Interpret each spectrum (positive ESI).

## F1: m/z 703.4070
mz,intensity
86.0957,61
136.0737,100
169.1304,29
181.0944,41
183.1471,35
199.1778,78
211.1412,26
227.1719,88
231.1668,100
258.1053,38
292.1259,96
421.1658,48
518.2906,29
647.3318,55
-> C40H48FN10O+ fits the precursor and fragments; [M+H]+ of C40H47FN10O. Structure not assigned. Observed at 306 s.
Assigned peaks: 86.0957 C5H12N+; 292.1259 C18H15FN3+; 647.3318 C36H40FN10O+ (C4H8 lost)

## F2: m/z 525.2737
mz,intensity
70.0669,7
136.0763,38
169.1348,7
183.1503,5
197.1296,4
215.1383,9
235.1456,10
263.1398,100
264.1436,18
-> Composition C28H37N4O6+; not identified further. Confidence 1.00. Observed at 239 s.
Assigned peaks: 70.0669 C4H8N+; 136.0763 C8H10NO+; 169.1348 C9H17N2O+; 183.1503 C10H19N2O+; 197.1296 C10H17N2O2+; 215.1383 C10H19N2O3+

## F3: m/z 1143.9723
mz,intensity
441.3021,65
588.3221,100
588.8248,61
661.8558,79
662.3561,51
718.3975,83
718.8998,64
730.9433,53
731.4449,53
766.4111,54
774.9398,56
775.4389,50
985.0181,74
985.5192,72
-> Not annotated. Observed at 314 s.

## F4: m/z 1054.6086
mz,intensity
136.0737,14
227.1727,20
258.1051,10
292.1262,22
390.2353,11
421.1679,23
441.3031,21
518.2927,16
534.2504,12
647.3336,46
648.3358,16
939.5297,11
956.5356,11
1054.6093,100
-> No annotation. Observed at 304 s.

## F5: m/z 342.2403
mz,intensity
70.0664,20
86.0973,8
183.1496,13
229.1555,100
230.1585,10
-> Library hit: diprotin A; C17H31N3O4; [M+H]+; C(C)(CC)C(NC(=O)C1CCCN1C(=O)C(N)C(C)CC)C(=O)O. Isomers are not excluded. Observed at 219 s.
Assigned peaks: 70.0664 C4H8N+; 86.0973 C5H12N+; 183.1496 C10H19N2O+; 229.1555 C11H21N2O3+

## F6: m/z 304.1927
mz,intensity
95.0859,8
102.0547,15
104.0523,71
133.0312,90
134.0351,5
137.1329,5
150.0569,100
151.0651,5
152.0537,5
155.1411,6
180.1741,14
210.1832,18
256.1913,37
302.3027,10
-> Level 2: C15H29NO3S | [M+H]+ | CCCCCCCCCC(=O)NC(CCSC)C(=O)O. Observed at 387 s.
Assigned peaks: 95.0859 C7H11+; 102.0547 C4H8NO2+; 104.0523 C4H10NS+; 133.0312 C5H9O2S+; 137.1329 C10H17+; 150.0569 C5H12NO2S+; 152.0537 C8H10NS+; 155.1411 C10H19O+; 180.1741 C12H22N+; 210.1832 C13H24NO+ (C2H6O2S lost); 256.1913 C14H26NO3+ (CH4S lost)

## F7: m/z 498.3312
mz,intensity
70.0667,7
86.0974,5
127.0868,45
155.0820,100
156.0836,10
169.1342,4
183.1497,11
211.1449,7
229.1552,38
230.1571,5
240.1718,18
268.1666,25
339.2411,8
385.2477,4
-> C24H44N5O6+; most likely C24H43N5O6 as [M+H]+. No structure assigned. Confidence 0.96. Observed at 240 s.
Assigned peaks: 70.0667 C4H8N+; 86.0974 C5H12N+; 127.0868 C6H11N2O+; 155.0820 C7H11N2O2+; 169.1342 C9H17N2O+; 183.1497 C10H19N2O+; 211.1449 C11H19N2O2+; 229.1552 C11H21N2O3+

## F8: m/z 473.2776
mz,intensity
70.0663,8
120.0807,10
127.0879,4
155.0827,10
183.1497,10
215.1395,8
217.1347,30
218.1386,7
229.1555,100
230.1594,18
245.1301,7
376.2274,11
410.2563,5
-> C25H37N4O5+; most likely C25H36N4O5 as [M+H]+. No structure assigned. Confidence 0.95. Observed at 245 s.
Assigned peaks: 70.0663 C4H8N+; 120.0807 C8H10N+; 127.0879 C6H11N2O+; 155.0827 C7H11N2O2+; 183.1497 C10H19N2O+; 215.1395 C10H19N2O3+; 217.1347 C13H17N2O+; 229.1555 C11H21N2O3+
Candidates for C25H36N4O5 [M+H]+, with the chance of each: CCC(C)C(NC(=O)C1CCCN1C(=O)C(Cc1ccccc1)NC(=O)C1CCCN1)C(=O)O (in silico) (0.19); CC(C)CC(NC(=O)C1CCCN1C(=O)C(Cc1ccccc1)NC(=O)C1CCCN1)C(=O)O (in silico) (0.03); something else (0.78)

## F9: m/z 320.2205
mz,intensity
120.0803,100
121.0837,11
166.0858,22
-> [M+H]+, C19H29NO3, CCCCCCCCCC(=O)NC(Cc1ccccc1)C(=O)O, Phe-C10:0 [level 2] Isomers are not excluded. Observed at 413 s.
Assigned peaks: 120.0803 C8H10N+ phenylalanine immonium; 166.0858 C9H12NO2+

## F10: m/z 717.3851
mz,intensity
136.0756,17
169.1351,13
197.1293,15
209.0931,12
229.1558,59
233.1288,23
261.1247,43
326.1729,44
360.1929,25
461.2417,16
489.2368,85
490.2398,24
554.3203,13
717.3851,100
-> Unknown. Observed at 234 s.

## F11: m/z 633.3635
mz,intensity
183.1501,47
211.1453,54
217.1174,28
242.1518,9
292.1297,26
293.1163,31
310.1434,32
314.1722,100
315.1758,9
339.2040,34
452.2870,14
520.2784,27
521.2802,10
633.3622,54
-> C31H49N6O8+; most likely C31H48N6O8 as [M+H]+. No structure assigned. Confidence 0.94. Observed at 224 s.
Assigned peaks: 183.1501 C10H19N2O+; 211.1453 C11H19N2O2+; 310.1434 C19H20NO3+; 633.3622 C31H49N6O8+ (precursor)

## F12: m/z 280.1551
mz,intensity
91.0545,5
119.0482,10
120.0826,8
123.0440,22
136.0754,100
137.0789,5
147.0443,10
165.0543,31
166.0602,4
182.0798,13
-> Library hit: CCCCCC(=O)NC(Cc1ccc(O)cc1)C(=O)O; C15H21NO4; [M+H]+. Isomers are not excluded. Observed at 265 s.
Assigned peaks: 91.0545 C7H7+ benzyl/tropylium; 119.0482 C8H7O+; 120.0826 C8H10N+ phenylalanine immonium; 123.0440 C7H7O2+; 136.0754 C8H10NO+ tyrosine immonium; 147.0443 C9H7O2+; 165.0543 C9H9O3+; 182.0798 C9H12NO3+ (C6H10O lost)

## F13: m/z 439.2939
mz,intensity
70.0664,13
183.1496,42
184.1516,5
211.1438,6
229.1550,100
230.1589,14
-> C22H39N4O5+; most likely C22H38N4O5 as [M+H]+. No structure assigned. Confidence 0.92. Observed at 230 s.
Assigned peaks: 70.0664 C4H8N+; 183.1496 C10H19N2O+; 211.1438 C11H19N2O2+; 229.1550 C11H21N2O3+
Candidates for C22H38N4O5 [M+H]+, with the chance of each: CC(C)CC(N)C(=O)N1CCCC1C(=O)N1CCCC1C(=O)NC(CC(C)C)C(=O)O (0.13); CCC(C)C(N)C(=O)N1CCCC1C(=O)N1CCCC1C(=O)NC(CC(C)C)C(=O)O (in silico) (0.06); CCC(C)C(N)C(=O)N1CCCC1C(=O)N1CCCC1C(=O)NC(C(=O)O)C(C)CC (in silico) (0.05); CCC(C)C(NC(=O)C1CCCN1C(=O)C1CCCN1C(=O)C(N)CC(C)C)C(=O)O (in silico) (0.04); something else (0.72)

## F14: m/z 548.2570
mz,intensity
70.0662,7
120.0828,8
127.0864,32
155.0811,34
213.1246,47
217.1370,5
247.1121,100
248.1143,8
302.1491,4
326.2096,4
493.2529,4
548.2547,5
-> C26H38N5O6S+; most likely C26H37N5O6S as [M+H]+. No structure assigned. Class: Polypeptides. Confidence 0.95. Observed at 239 s.
Assigned peaks: 70.0662 C4H8N+; 120.0828 C5H14NS+; 127.0864 C6H11N2O+; 155.0811 C7H11N2O2+; 213.1246 C10H17N2O3+; 217.1370 C10H21N2OS+; 493.2529 C24H37N4O5S+ (C2HNO lost); 548.2547 C26H38N5O6S+ (precursor)
Candidates for C26H37N5O6S [M+H]+, with the chance of each: CSCCC(NC(=O)C1CCCN1C(=O)C(Cc1ccccc1)NC(=O)C1CCCN1C(=O)CN)C(=O)O (in silico) (0.22); something else (0.78)

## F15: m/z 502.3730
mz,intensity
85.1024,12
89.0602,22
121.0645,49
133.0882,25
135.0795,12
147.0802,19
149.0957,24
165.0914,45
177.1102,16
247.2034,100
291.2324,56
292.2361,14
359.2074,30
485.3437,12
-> Composition C27H52NO7+; not identified further. Class: Benzene and substituted derivatives. Confidence 1.00. Observed at 463 s.
Assigned peaks: 85.1024 C6H13+; 121.0645 C8H9O+; 135.0795 C9H11O+; 147.0802 C10H11O+; 149.0957 C10H13O+; 165.0914 C10H13O2+; 247.2034 C17H27O+; 359.2074 C18H31O7+; 485.3437 C27H49O7+ (NH3 lost)

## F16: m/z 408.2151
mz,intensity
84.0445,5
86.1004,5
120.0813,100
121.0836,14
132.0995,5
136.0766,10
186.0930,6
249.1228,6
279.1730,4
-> C20H30N3O6+; most likely C20H29N3O6 as [M+H]+. No structure assigned. Confidence 0.98. Observed at 236 s.
Assigned peaks: 84.0445 C4H6NO+; 120.0813 C8H10N+; 136.0766 C8H10NO+; 186.0930 C12H12NO+; 249.1228 C13H17N2O3+

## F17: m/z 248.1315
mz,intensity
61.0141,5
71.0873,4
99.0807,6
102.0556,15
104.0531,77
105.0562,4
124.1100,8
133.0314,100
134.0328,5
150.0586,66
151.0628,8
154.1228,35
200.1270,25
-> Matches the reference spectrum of Met-C6:0. Formula C11H21NO3S, ion [M+H]+, structure CCCCCC(=O)NC(CCSC)C(=O)O. Observed at 283 s.
Assigned peaks: 99.0807 C6H11O+; 102.0556 C4H8NO2+; 104.0531 C4H10NS+; 133.0314 C5H9O2S+; 150.0586 C5H12NO2S+ (C6H10O lost); 154.1228 C9H16NO+ (C2H6O2S lost); 200.1270 C10H18NO3+ (CH4S lost)

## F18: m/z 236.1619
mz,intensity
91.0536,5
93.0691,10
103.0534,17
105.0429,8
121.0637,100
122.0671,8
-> Composition C14H22NO2+; not identified further. Confidence 1.00. Observed at 291 s.
Assigned peaks: 91.0536 C7H7+; 93.0691 C7H9+; 103.0534 C8H7+; 121.0637 C8H9O+

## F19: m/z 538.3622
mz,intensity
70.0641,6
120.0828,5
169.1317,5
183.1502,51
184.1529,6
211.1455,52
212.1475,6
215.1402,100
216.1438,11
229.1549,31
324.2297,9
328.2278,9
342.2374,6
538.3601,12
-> C27H48N5O6+; most likely C27H47N5O6 as [M+H]+. No structure assigned. Confidence 0.95. Observed at 255 s.
Assigned peaks: 70.0641 C4H8N+; 183.1502 C10H19N2O+; 215.1402 C10H19N2O3+; 229.1549 C11H21N2O3+; 324.2297 C17H30N3O3+; 328.2278 C21H30NO2+; 538.3601 C27H48N5O6+ (precursor)

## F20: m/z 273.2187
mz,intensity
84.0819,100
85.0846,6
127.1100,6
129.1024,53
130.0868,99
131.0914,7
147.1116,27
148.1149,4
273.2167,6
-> Level 2: Lys-C8:0 | C14H28N2O3 | [M+H]+ | CCCCCCCC(=O)NC(CCCCN)C(=O)O. Observed at 243 s.
Assigned peaks: 84.0819 C5H10N+; 127.1100 C8H15O+; 129.1024 C6H13N2O+; 130.0868 C6H12NO2+; 147.1116 C6H15N2O2+; 273.2167 C14H29N2O3+ (precursor)

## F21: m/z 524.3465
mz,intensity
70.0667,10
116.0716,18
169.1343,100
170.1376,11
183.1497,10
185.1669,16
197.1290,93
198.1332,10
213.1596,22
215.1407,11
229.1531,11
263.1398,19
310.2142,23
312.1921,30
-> C26H46N5O6+; most likely C26H45N5O6 as [M+H]+. No structure assigned. Confidence 0.98. Observed at 234 s.
Assigned peaks: 70.0667 C4H8N+; 116.0716 C5H10NO2+; 169.1343 C9H17N2O+; 183.1497 C10H19N2O+; 185.1669 C10H21N2O+; 197.1290 C10H17N2O2+; 213.1596 C11H21N2O2+; 229.1531 C11H21N2O3+; 310.2142 C16H28N3O3+; 312.1921 C15H26N3O4+
Candidates for C26H45N5O6 [M+H]+, with the chance of each: CC(C)CC(NC(=O)C(N)C(C)C)C(=O)N1CCCC1C(=O)NC(C(=O)N1CCCC1C(=O)O)C(C)C (0.45); CCC(C)C(NC(=O)C(N)C(C)C)C(=O)N1CCCC1C(=O)NC(C(=O)N1CCCC1C(=O)O)C(C)C (in silico) (0.05); something else (0.50)

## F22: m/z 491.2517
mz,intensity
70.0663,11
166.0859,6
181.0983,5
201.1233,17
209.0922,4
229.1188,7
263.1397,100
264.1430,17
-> Composition C24H35N4O7+; not identified further. Class: Carboxylic acids and derivatives. Confidence 1.00. Observed at 215 s.
Assigned peaks: 70.0663 C4H8N+; 166.0859 C9H12NO2+; 181.0983 C9H13N2O2+; 201.1233 C9H17N2O3+; 209.0922 C10H13N2O3+; 229.1188 C10H17N2O4+

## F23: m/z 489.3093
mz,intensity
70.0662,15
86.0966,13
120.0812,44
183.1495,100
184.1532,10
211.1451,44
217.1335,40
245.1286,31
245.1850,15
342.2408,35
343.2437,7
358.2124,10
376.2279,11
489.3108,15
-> C26H41N4O5+; most likely C26H40N4O5 as [M+H]+. No structure assigned. Class: Polypeptides. Confidence 0.97. Observed at 266 s.
Assigned peaks: 70.0662 C4H8N+; 86.0966 C5H12N+; 120.0812 C8H10N+; 183.1495 C10H19N2O+; 211.1451 C11H19N2O2+; 217.1335 C13H17N2O+; 245.1286 C14H17N2O2+; 245.1850 C12H25N2O3+; 376.2279 C25H30NO2+; 489.3108 C26H41N4O5+ (precursor)

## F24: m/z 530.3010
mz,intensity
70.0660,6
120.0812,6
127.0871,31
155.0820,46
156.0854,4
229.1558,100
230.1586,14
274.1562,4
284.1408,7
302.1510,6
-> C27H40N5O6+; most likely C27H39N5O6 as [M+H]+. No structure assigned. Confidence 1.00. Observed at 252 s.
Assigned peaks: 70.0660 C4H8N+; 120.0812 C8H10N+; 127.0871 C6H11N2O+; 155.0820 C7H11N2O2+; 302.1510 C16H20N3O3+
Candidates for C27H39N5O6 [M+H]+, with the chance of each: CCC(C)C(NC(=O)C1CCCN1C(=O)C(Cc1ccccc1)NC(=O)C1CCCN1C(=O)CN)C(=O)O (0.49); CC(C)CC(NC(=O)C1CCCN1C(=O)C(Cc1ccccc1)NC(=O)C1CCCN1C(=O)CN)C(=O)O (0.21); something else (0.30)

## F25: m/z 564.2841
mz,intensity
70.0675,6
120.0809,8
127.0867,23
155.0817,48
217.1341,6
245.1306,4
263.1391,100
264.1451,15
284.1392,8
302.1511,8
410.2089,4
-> C30H38N5O6+; most likely C30H37N5O6 as [M+H]+. No structure assigned. Confidence 0.99. Observed at 266 s.
Assigned peaks: 120.0809 C8H10N+; 127.0867 C6H11N2O+; 155.0817 C7H11N2O2+; 217.1341 C13H17N2O+; 263.1391 C14H19N2O3+; 284.1392 C16H18N3O2+
Candidates for C30H37N5O6 [M+H]+, with the chance of each: NCC(=O)N1CCCC1C(=O)NC(Cc1ccccc1)C(=O)N1CCCC1C(=O)NC(Cc1ccccc1)C(=O)O (in silico) (0.22); something else (0.78)

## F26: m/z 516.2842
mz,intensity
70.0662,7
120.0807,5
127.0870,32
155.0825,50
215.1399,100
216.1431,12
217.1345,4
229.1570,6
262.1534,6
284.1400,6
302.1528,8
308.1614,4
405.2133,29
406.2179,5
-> C26H38N5O6+; most likely C26H37N5O6 as [M+H]+. No structure assigned. Confidence 0.96. Observed at 237 s.
Assigned peaks: 70.0662 C4H8N+; 120.0807 C8H10N+; 127.0870 C6H11N2O+; 155.0825 C7H11N2O2+; 215.1399 C10H19N2O3+; 217.1345 C13H17N2O+; 284.1400 C16H18N3O2+; 302.1528 C16H20N3O3+
Candidates for C26H37N5O6 [M+H]+, with the chance of each: CC(C)C(NC(=O)C1CCCN1C(=O)C(Cc1ccccc1)NC(=O)C1CCCN1C(=O)CN)C(=O)O (in silico) (0.20); something else (0.80)

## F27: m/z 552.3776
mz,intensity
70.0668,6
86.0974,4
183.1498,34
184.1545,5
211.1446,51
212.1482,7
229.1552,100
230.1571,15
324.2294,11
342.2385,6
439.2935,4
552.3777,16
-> C28H50N5O6+; most likely C28H49N5O6 as [M+H]+. No structure assigned. Confidence 0.97. Observed at 270 s.
Assigned peaks: 70.0668 C4H8N+; 86.0974 C5H12N+; 183.1498 C10H19N2O+; 211.1446 C11H19N2O2+; 229.1552 C11H21N2O3+; 324.2294 C17H30N3O3+; 552.3777 C28H50N5O6+ (precursor)
Candidates for C28H49N5O6 [M+H]+, with the chance of each: CC(C)CC(N)C(=O)N1CCCC1C(=O)NC(CC(C)C)C(=O)N1CCCC1C(=O)NC(CC(C)C)C(=O)O (0.33); CCC(C)C(N)C(=O)N1CCCC1C(=O)NC(C(=O)N1CCCC1C(=O)NC(C(=O)O)C(C)CC)C(C)CC (in silico) (0.10); something else (0.57)

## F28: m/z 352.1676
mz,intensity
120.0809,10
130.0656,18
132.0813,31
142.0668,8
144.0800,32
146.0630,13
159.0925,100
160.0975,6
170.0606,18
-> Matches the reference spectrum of Trp-Phe. Formula C20H21N3O3, ion [M+H]+, structure c12ccccc1[nH]cc2CC(N)C(=O)NC(Cc1ccccc1)C(=O)O. Observed at 238 s.
Assigned peaks: 120.0809 C8H10N+ phenylalanine immonium; 130.0656 C9H8N+ indolylmethyl (quinolinium); 132.0813 C9H10N+; 142.0668 C10H8N+; 144.0800 C10H10N+; 159.0925 C10H11N2+ tryptophan immonium; 170.0606 C11H8NO+

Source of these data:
Source given for the study: food metagenome
MS platform: maXis
Sample: material: food; method: C18 reverse phase, positive ESI, maXis Impact HD; extract: ethanol-water
Data set: GFOP - Food - Plate1-26;28
Keywords: Food, Global FoodOmics, GFOP, Beverage
Repository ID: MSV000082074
